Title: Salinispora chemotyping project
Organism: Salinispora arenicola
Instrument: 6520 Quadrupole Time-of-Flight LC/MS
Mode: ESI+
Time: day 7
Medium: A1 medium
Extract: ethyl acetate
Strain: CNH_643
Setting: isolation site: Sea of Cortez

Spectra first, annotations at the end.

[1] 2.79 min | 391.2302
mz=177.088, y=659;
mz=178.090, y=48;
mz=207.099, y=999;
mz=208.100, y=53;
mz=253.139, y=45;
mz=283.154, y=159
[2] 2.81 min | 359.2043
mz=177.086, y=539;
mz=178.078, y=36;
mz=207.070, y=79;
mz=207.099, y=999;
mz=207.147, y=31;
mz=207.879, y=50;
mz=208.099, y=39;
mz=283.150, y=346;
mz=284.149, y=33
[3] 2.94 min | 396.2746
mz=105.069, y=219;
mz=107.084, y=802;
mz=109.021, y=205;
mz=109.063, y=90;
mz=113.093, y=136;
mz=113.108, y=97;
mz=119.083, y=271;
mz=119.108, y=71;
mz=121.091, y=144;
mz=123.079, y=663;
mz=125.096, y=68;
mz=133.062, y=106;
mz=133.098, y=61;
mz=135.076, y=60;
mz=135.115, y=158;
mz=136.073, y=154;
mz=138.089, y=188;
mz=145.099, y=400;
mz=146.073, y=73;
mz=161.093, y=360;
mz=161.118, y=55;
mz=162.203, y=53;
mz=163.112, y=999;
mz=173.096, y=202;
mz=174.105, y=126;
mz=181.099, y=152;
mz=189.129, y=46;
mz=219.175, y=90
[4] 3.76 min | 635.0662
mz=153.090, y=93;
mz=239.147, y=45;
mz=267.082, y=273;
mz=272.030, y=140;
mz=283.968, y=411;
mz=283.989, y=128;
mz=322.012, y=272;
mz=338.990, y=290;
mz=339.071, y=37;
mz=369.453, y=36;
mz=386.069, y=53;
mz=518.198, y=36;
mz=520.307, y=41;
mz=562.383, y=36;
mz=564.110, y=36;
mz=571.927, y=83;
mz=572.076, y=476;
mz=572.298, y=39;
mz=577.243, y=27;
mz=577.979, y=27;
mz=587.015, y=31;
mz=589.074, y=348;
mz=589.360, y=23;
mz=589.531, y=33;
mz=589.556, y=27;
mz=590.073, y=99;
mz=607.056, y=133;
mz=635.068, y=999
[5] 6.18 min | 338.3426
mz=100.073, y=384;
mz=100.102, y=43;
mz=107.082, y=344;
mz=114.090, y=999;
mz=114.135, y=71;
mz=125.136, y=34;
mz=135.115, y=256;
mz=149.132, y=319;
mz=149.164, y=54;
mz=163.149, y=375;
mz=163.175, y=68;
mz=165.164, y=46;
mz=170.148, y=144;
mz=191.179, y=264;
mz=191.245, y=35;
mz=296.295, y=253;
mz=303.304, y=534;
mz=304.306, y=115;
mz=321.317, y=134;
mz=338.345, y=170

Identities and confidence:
1 (391.2302): Best structure, with high confidence: Hexa(methoxymethyl)melamine, COCN(COC)c1nc(N(COC)COC)nc(N(COC)COC)n1 (C15H30N6O6, [M+H]+). Class: Organonitrogen compounds. (p = 0.92).
Assigned peaks: 283.154 = C13H21N3O4+•; 253.139 = C9H21N2O6+ (loss of C6H10N4); 207.099 = C8H11N6O+ (loss of C7H20O5)
Structure candidates for C15H30N6O6 [M+H]+, most likely first: Hexa(methoxymethyl)melamine, COCN(COC)c1nc(N(COC)COC)nc(N(COC)COC)n1, p=0.92; not listed, p=0.08
2 (359.2043): The ion is C14H27N6O5+. Class: Organonitrogen compounds.
Assigned peaks: 283.150 = C11H19N6O3+ (loss of C3H8O2); 207.099 = C10H13N3O2+•; 177.086 = C6H13N2O4+ (loss of C8H14N4O)
Structure candidates for C14H28N6O6 [M+H-H2O]+, most likely first: COCN(CO)c1nc(N(COC)COC)nc(N(COC)COC)n1, p=0.30; not listed, p=0.70
3 (396.2746): The ion is C22H38NO5+.
Assigned peaks: 219.175 = C15H23O+ (loss of C7H15NO4); 174.105 = C12H14O+•; 173.096 = C12H13O+; 163.112 = C11H15O+; 161.118 = C8H17O3+; 125.096 = C8H13O+; 123.079 = C8H11O+; 107.084 = C8H11+; 105.069 = C8H9+
4 (635.0662): No confident match or formula.
5 (338.3426): The ion is C22H44NO+.
Assigned peaks: 338.345 = C22H44NO+ precursor; 303.304 = C22H39+ (loss of H2O + NH3); 296.295 = C19H38NO+ (loss of C3H6); 165.164 = C12H21+ (loss of C10H23NO); 163.149 = C12H19+ (loss of C10H25NO); 149.132 = C11H17+ (loss of C11H27NO); 114.090 = C6H12NO+
